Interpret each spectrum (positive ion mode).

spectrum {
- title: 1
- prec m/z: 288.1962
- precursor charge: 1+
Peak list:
85.0269 4
95.0674 5
118.0676 4
124.0853 12
130.0632 9
146.0599 17 = C9H8NO+
147.0654 7
160.0530 4
166.0978 17 = C10H14O2+•
175.0633 57 = C10H9NO2+•
176.0671 18
186.0544 35
187.0558 4
188.0706 22 = C11H10NO2+
189.0788 10 = C11H11NO2+•
200.0764 6
201.0806 5
202.0856 5 = C12H12NO2+
266.9398 5
286.1811 16
286.2161 4
288.1956 100 = C18H26NO2+ precursor
}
Composition C18H26NO2+; not identified further. Likely class: Quinolines and derivatives. Eluted at 12.9 min.

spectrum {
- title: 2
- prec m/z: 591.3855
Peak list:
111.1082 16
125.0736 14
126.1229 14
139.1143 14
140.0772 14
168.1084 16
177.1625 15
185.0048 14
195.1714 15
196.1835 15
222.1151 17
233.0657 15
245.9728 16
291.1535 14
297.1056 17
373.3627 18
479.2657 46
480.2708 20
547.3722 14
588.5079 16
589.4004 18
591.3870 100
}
No annotation. Eluted at 9.8 min.

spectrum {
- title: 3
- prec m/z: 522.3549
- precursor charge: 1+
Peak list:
75.0207 6
96.0897 6
121.1022 6 = C9H13+
124.9989 14 = C2H6O4P+
136.8659 7
142.9576 7
167.9773 7
184.0733 100 = C5H15NO4P+
185.0733 12
220.1764 6
234.1234 6 = C10H21NO3P+
240.1011 6
247.0531 6
249.0599 7
260.1742 7
261.1616 7
290.0798 7
293.1007 7
308.0107 7
383.1361 6
479.1324 6
504.3568 6
}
Composition C26H53NO7P+; not identified further. Eluted at 6.9 min.

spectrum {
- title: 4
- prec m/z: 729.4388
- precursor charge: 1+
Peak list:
112.0826 4
164.9356 4
181.1632 3
184.0755 22 = C12H10NO+
192.1041 4 = C11H13FN2+•
200.1738 4
315.1045 25 = C19H12FN4+
316.1096 5
333.1050 5 = C25H14F+
375.2872 5 = C20H35N6O+
378.3347 5
387.2438 4
437.1417 4 = C24H16FN7O+•
437.3230 32
438.3286 10
523.3161 3 = C32H39N6O+
531.2764 8 = C36H36FN2O+
532.2826 8
533.2943 4
583.3814 10
584.3826 4
729.4379 100 = C44H54FN8O+ precursor
}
Formula C44H53FN8O ([M+H]+), rings plus double bonds: 22. No structure assigned. Eluted at 8.4 min.

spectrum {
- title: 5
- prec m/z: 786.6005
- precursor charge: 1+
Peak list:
86.0997 7
146.9843 6 = C4H4O4P+
162.0741 6
162.0968 5
164.0106 5 = C4H7NO4P+
184.0744 100
185.0756 10
186.0776 5
195.0055 5 = C5H8O6P+
212.9894 5
260.0486 7
260.1710 6
265.7888 6
266.2557 11
267.1094 5
305.1989 6
368.1510 6
601.6058 5
648.8599 5
782.5696 14
783.5791 6
786.5987 14 = C44H85NO8P+ precursor
}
Composition C44H85NO8P+; not identified further. Likely class: Glycerophospholipids. Eluted at 11.3 min.

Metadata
Sample origin: Pseudomonas aeruginosa
Mass spectrometer: maXis
Treatment: bicarbonate
Strain: PACF08
Study: Bicarbonate and Pseudomonas 3D
